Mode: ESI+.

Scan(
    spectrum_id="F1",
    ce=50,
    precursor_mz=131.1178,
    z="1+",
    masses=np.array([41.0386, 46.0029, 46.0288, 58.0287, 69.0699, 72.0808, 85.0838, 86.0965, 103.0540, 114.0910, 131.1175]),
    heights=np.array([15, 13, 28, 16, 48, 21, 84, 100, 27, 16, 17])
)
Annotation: C6H15N2O+; most likely C6H14N2O as [M+H]+. No structure assigned. Class: Carboxylic acids and derivatives. tR 972 s.
Peak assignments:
  131.1175 = precursor
  114.0910 = C6H12NO+ (NH3 lost)
  86.0965 = C5H12N+ (CH3NO lost)
  72.0808 = C4H10N+ (C2H5NO lost)
  69.0699 = C5H9+ (CH6N2O lost)
  58.0287 = C2H4NO+ (C4H11N lost)
  46.0288 = CH4NO+ (C5H11N lost)
  41.0386 = C3H5+ (C3H10N2O lost)
Chance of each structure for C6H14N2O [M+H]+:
  N-(5-aminopentyl)formamide, NCCCCCNC=O 45%
  other 55%

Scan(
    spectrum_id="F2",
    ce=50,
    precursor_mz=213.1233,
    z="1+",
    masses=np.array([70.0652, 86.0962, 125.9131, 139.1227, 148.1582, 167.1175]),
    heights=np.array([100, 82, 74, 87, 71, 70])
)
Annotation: C10H17N2O3+; most likely C10H16N2O3 as [M+H]+. No structure assigned. tR 972 s.
Peak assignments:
  167.1175 = C9H15N2O+ (CH2O2 lost)
  139.1227 = C8H15N2+ (C2H2O3 lost)
  86.0962 = C5H12N+
  70.0652 = C4H8N+
Chance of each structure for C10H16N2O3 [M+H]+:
  Pro-Pro, O=C(O)C1CCCN1C(=O)C1CCCN1 32%
  other 68%

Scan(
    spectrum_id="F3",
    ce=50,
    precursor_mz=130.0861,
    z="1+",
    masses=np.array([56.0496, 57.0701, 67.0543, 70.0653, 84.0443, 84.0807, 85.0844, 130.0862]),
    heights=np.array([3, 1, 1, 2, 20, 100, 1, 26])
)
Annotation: C6H12NO2+; most likely C6H11NO2 as [M+H]+. No structure assigned. tR 973 s.
Peak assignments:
  130.0862 = precursor
  84.0807 = C5H10N+ (CH2O2 lost)
  84.0443 = C4H6NO+ (C2H6O lost)
Chance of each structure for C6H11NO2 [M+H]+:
  Pipecolic acid, O=C(O)C1CCCCN1 35%
  other 65%

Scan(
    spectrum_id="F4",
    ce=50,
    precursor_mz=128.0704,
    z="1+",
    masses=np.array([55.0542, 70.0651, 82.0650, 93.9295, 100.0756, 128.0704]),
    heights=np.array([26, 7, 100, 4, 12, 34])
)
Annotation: Composition C6H10NO2+; not identified further. tR 973 s.
Peak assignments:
  128.0704 = precursor
  100.0756 = C5H10NO+ (CO lost)
  82.0650 = C5H8N+ (CH2O2 lost)
  70.0651 = C4H8N+ (C2H2O2 lost)
  55.0542 = C4H7+ (C2H3NO2 lost)
Chance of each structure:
  O=C(O)C1=NCCCC1 as [M+H]+ 31%
  Isoguvacine, O=C(O)C1=CCNCC1 as [M+H]+ 7%
  O=C(O)C1CCC(O)CN1 as [M+H-H2O]+ 4%
  4-Methylene-proline, C=C1CNC(C(=O)O)C1 as [M+H]+ 4%
  other 54%

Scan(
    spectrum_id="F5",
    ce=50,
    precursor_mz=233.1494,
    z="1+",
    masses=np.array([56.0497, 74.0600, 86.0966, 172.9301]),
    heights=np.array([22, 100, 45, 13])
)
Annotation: C10H21N2O4+; most likely C10H20N2O4 as [M+H]+. No structure assigned. Class: Carboxylic acids and derivatives. tR 973 s.
Peak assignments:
  86.0966 = C5H12N+
  74.0600 = C3H8NO+
  56.0497 = C3H6N+
Chance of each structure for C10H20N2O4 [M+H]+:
  Threonylleucine, CC(C)CC(NC(=O)C(N)C(C)O)C(=O)O 11%
  Thr-Ile, CCC(C)C(NC(=O)C(N)C(C)O)C(=O)O 5%
  other 84%

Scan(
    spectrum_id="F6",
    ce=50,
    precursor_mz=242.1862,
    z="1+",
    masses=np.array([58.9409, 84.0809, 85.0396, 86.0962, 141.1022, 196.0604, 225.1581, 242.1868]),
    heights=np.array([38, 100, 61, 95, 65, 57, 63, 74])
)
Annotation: C12H24N3O2+; most likely C12H23N3O2 as [M+H]+. No structure assigned. tR 973 s.
Peak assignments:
  242.1868 = precursor
  141.1022 = C7H13N2O+
  86.0962 = C5H12N+
  85.0396 = C3H5N2O+
  84.0809 = C5H10N+
Chance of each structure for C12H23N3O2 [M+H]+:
  3-(4-aminobutyl)-6-(2-methylpropyl)piperazine-2,5-dione, CC(C)CC1NC(=O)C(CCCCN)NC1=O 34%
  3-(4-aminobutyl)-6-[(2S)-butan-2-yl]piperazine-2,5-dione, CCC(C)C1NC(=O)C(CCCCN)NC1=O (in silico) 5%
  other 61%

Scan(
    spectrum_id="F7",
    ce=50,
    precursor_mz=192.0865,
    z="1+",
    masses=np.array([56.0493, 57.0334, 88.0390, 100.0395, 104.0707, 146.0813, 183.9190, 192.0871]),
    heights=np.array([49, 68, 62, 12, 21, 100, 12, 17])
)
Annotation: C7H14NO5+; most likely C7H13NO5 as [M+H]+. No structure assigned. tR 974 s.
Peak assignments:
  192.0871 = precursor
  146.0813 = C6H12NO3+ (CH2O2 lost)
  104.0707 = C4H10NO2+ (C3H4O3 lost)
  100.0395 = C4H6NO2+ (C3H8O3 lost)
  88.0390 = C3H6NO2+
  57.0334 = C3H5O+
  56.0493 = C3H6N+
Chance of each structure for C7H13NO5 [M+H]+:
  CC1(C(=O)O)NC(CO)(CO)CO1 34%
  other 66%

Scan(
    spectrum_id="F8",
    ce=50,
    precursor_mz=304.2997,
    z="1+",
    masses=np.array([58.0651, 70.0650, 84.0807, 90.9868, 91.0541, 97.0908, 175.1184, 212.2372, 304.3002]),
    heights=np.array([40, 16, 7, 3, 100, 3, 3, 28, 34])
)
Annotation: Composition C21H38N+; not identified further. tR 974 s.
Peak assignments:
  304.3002 = precursor
  212.2372 = C14H30N+ (C7H8 lost)
  91.0541 = C7H7+
  84.0807 = C5H10N+
  70.0650 = C4H8N+
  58.0651 = C3H8N+

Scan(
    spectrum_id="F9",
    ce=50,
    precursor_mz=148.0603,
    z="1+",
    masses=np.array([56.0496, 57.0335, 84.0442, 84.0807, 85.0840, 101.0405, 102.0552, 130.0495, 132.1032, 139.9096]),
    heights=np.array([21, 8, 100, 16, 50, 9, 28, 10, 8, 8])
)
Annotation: Composition C5H10NO4+; not identified further. Class: Carboxylic acids and derivatives. May be an in-source fragment. tR 974 s.
Peak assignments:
  130.0495 = C5H8NO3+ (H2O lost)
  102.0552 = C4H8NO2+ (CH2O2 lost)
  84.0442 = C4H6NO+ (CH2O2 + H2O lost)
  57.0335 = C3H5O+ (C2H5NO3 lost)
  56.0496 = C3H6N+ (C2H4O4 lost)

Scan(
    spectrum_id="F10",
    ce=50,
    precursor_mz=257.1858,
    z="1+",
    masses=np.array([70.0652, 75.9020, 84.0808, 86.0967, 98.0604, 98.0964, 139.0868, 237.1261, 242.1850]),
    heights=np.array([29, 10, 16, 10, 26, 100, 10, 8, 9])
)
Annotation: Composition C13H25N2O3+; not identified further. tR 974 s.
Peak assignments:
  139.0868 = C7H11N2O+
  98.0964 = C6H12N+
  98.0604 = C5H8NO+
  86.0967 = C5H12N+
  84.0808 = C5H10N+
  70.0652 = C4H8N+

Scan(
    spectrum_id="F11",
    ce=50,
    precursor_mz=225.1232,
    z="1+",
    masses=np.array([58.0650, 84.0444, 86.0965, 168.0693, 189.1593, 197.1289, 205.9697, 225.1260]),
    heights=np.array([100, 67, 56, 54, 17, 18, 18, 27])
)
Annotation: Composition C11H17N2O3+; not identified further. tR 974 s.
Peak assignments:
  197.1289 = C10H17N2O2+ (CO lost)
  86.0965 = C5H12N+
  84.0444 = C4H6NO+
  58.0650 = C3H8N+

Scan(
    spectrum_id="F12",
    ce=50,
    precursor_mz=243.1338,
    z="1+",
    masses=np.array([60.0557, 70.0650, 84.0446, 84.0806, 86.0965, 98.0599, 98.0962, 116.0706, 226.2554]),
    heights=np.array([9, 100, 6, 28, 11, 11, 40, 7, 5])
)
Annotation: C11H19N2O4+; most likely C11H18N2O4 as [M+H]+. No structure assigned. Class: Carboxylic acids and derivatives. tR 974 s.
Peak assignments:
  116.0706 = C5H10NO2+
  98.0962 = C6H12N+
  98.0599 = C5H8NO+
  86.0965 = C5H12N+
  84.0806 = C5H10N+
  84.0446 = C4H6NO+
  70.0650 = C4H8N+

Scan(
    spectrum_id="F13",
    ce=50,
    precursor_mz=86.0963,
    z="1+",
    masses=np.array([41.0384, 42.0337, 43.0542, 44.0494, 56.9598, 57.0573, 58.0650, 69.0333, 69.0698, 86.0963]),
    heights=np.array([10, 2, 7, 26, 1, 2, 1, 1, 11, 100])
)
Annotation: Composition C5H12N+; not identified further. tR 975 s.
Peak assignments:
  86.0963 = precursor
  69.0698 = C5H9+ (NH3 lost)
  58.0650 = C3H8N+ (C2H4 lost)
  44.0494 = C2H6N+ (C3H6 lost)
  43.0542 = C3H7+ (C2H5N lost)
  42.0337 = C2H4N+ (C3H8 lost)
  41.0384 = C3H5+ (C2H7N lost)

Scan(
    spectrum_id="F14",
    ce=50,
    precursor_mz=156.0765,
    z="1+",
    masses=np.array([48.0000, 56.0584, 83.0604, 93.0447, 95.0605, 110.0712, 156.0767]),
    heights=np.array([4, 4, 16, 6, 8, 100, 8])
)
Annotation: Composition C6H10N3O2+; not identified further. May be an in-source fragment. tR 975 s.
Peak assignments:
  156.0767 = precursor
  110.0712 = C5H8N3+ (CH2O2 lost)
  95.0605 = C5H7N2+ (CH3NO2 lost)
  93.0447 = C5H5N2+ (CH5NO2 lost)
  83.0604 = C4H7N2+ (C2H3NO2 lost)

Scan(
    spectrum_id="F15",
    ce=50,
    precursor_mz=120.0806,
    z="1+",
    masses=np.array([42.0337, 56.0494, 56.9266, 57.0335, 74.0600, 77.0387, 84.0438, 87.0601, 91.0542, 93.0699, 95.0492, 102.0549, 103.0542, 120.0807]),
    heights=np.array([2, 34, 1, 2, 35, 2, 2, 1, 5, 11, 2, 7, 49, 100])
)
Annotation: Composition C8H10N+; not identified further. May be an in-source fragment. tR 976 s.
Peak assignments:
  120.0807 = precursor
  103.0542 = C8H7+ (NH3 lost)
  93.0699 = C7H9+ (HCN lost)
  91.0542 = C7H7+ (CH3N lost)
  77.0387 = C6H5+ (C2H5N lost)
  56.0494 = C3H6N+ (C5H4 lost)
  42.0337 = C2H4N+ (C6H6 lost)

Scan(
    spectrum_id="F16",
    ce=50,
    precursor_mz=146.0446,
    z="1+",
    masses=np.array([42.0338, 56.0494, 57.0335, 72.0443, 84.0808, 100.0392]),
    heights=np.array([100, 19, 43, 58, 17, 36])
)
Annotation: Composition C5H8NO4+; not identified further. tR 976 s.
Peak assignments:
  100.0392 = C4H6NO2+ (CH2O2 lost)
  72.0443 = C3H6NO+ (C2H2O3 lost)
  57.0335 = C3H5O+ (C2H3NO3 lost)
  56.0494 = C3H6N+ (C2H2O4 lost)
  42.0338 = C2H4N+

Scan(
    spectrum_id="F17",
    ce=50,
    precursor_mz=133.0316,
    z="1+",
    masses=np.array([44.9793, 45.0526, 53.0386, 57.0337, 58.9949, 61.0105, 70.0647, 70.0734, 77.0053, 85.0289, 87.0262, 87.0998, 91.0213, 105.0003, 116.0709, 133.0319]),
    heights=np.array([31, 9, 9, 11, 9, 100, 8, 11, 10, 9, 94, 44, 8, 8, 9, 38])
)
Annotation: Composition C5H9O2S+; not identified further. tR 976 s.
Peak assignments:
  133.0319 = precursor
  105.0003 = C3H5O2S+ (C2H4 lost)
  91.0213 = C3H7OS+ (C2H2O lost)
  87.0262 = C4H7S+ (CH2O2 lost)
  85.0289 = C4H5O2+ (CH4S lost)
  77.0053 = C2H5OS+ (C3H4O lost)
  61.0105 = C2H5S+ (C3H4O2 lost)
  58.9949 = C2H3S+ (C3H6O2 lost)
  57.0337 = C3H5O+ (C2H4OS lost)
  53.0386 = C4H5+ (CH4O2S lost)
  44.9793 = CHS+ (C4H8O2 lost)
Chance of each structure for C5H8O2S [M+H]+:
  3-methylsulfanyloxolan-2-one, CSC1CCOC1=O 7%
  THTC, O=C(O)C1CCCS1 6%
  other 87%

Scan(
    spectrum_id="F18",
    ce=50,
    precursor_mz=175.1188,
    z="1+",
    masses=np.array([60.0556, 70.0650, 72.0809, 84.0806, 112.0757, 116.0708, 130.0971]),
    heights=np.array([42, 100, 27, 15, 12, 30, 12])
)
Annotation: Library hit: Arginine; C6H14N4O2; [M+H]+; N=C(N)NCCCC(N)C(=O)O. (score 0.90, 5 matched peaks). tR 976 s.
Peak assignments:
  130.0971 = C5H12N3O+ (CH3NO lost)
  116.0708 = C5H10NO2+ (piece *CCCC(N)C(=O)O)
  72.0809 = C4H10N+
  70.0650 = C4H8N+

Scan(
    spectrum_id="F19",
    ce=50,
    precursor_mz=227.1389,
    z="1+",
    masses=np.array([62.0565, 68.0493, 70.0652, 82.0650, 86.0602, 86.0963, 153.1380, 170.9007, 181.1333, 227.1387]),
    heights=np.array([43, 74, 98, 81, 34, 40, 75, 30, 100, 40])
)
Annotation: C11H19N2O3+; most likely C11H18N2O3 as [M+H]+. No structure assigned. Class: Carboxylic acids and derivatives. tR 976 s.
Peak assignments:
  227.1387 = precursor
  181.1333 = C10H17N2O+ (CH2O2 lost)
  153.1380 = C9H17N2+ (C2H2O3 lost)
  86.0963 = C5H12N+
  86.0602 = C4H8NO+
  82.0650 = C5H8N+
  70.0652 = C4H8N+
  68.0493 = C4H6N+
Chance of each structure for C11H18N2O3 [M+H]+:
  cyclo(L-Leu-L-4-Hyp), CC(C)CC1NC(=O)C2CC(O)CN2C1=O 12%
  CC(C)CC1NC(=O)C2C(O)CCN2C1=O 10%
  CCC(C)C1NC(=O)C2C(O)CCN2C1=O 7%
  CCC(C)C1NC(=O)C2CCC(O)N2C1=O 4%
  Staphyloamide A, CCC(C)C1NC(=O)C2(O)CCCN2C1=O 4%
  other 63%

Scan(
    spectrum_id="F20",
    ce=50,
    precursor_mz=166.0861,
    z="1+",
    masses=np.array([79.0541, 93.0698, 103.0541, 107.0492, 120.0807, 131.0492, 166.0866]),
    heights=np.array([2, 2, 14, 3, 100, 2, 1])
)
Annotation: Level 2: Phenylalanine | C9H11NO2 | [M+H]+ | C(=O)(O)C(N)Cc1ccccc1 Regioisomers cannot be ruled out by MS2. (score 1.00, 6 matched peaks). tR 977 s.
Peak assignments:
  166.0866 = precursor
  131.0492 = C9H7O+ (H2O + NH3 lost)
  120.0807 = C8H10N+ (CH2O2 lost)
  107.0492 = C7H7O+ (C2H5NO lost)
  103.0541 = C8H7+ (CH5NO2 lost)
  93.0698 = C7H9+ (C2H3NO2 lost)
  79.0541 = C6H7+ (C3H5NO2 lost)

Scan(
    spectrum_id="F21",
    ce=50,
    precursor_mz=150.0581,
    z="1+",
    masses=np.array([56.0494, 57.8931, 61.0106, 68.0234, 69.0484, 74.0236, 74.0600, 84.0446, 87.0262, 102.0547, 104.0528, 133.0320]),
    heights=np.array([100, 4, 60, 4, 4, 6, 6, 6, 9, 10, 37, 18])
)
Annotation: Neutral formula C5H11NO2S ([M+H]+); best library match Methionine, SMILES S(C)CCC(N)C(=O)O. A positional isomer or stereoisomer could give the same spectrum. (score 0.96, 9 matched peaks). tR 977 s.
Peak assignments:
  133.0320 = C5H9O2S+ (NH3 lost)
  104.0528 = C4H10NS+ (CH2O2 lost)
  102.0547 = C4H8NO2+ (CH4S lost)
  87.0262 = C4H7S+ (CH5NO2 lost)
  84.0446 = C4H6NO+ (CH6OS lost)
  74.0600 = C3H8NO+ (C2H4OS lost)
  74.0236 = C2H4NO2+ (C3H8S lost)
  61.0106 = C2H5S+ (C3H7NO2 lost)
  56.0494 = C3H6N+ (C2H6O2S lost)

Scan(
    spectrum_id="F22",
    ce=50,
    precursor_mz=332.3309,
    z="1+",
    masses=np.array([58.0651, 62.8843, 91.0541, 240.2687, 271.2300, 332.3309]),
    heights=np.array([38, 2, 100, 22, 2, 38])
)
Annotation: Composition C23H42N+; not identified further. tR 977 s.
Peak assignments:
  332.3309 = precursor
  240.2687 = C16H34N+ (C7H8 lost)
  91.0541 = C7H7+
  58.0651 = C3H8N+

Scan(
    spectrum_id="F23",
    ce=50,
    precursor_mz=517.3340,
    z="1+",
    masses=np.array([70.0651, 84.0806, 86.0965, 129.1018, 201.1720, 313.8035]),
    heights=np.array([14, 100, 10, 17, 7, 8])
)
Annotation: C23H45N6O7+; most likely C23H44N6O7 as [M+H]+. No structure assigned. Class: Polypeptides. tR 977 s.
Peak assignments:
  129.1018 = C6H13N2O+
  86.0965 = C5H12N+
  84.0806 = C5H10N+
  70.0651 = C4H8N+

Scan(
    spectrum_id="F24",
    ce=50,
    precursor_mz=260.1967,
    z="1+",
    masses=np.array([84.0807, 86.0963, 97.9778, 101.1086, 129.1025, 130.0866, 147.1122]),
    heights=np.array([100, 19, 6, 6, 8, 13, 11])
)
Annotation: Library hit: H-Lys-Leu-OH; C12H25N3O3; [M+H]+; C(CN)CCC(N)C(=O)NC(CC(C)C)C(=O)O. The spectrum does not separate it from Lysyl-Isoleucine (CCC(C)C(NC(=O)C(N)CCCCN)C(=O)O). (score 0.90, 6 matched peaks). tR 977 s.
Peak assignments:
  147.1122 = C6H15N2O2+
  130.0866 = C6H12NO2+
  129.1025 = C6H13N2O+
  86.0963 = C5H12N+
  84.0807 = C5H10N+

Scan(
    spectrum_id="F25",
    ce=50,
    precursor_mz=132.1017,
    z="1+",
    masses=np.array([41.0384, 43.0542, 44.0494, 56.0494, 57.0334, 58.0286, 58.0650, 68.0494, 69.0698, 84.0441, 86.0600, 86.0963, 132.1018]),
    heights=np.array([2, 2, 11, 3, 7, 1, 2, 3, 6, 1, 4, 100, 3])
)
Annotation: C6H13NO2, [M+H]+: Leucine or an isomer (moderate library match). CC(C)CC(N)C(=O)O The isomer Norleucine (CCCCC(N)C(=O)O) fits about as well. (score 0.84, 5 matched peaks). tR 977 s.
Peak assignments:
  132.1018 = precursor
  86.0963 = C5H12N+ (CH2O2 lost)
  69.0698 = C5H9+ (CH5NO2 lost)
  44.0494 = C2H6N+ (C4H8O2 lost)
  43.0542 = C3H7+ (C3H7NO2 lost)
  41.0384 = C3H5+ (C3H9NO2 lost)

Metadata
MS platform: Thermo Orbitrap Exploris 240
Run type: pooled QC
Sample: material: Bacterial cells
Study: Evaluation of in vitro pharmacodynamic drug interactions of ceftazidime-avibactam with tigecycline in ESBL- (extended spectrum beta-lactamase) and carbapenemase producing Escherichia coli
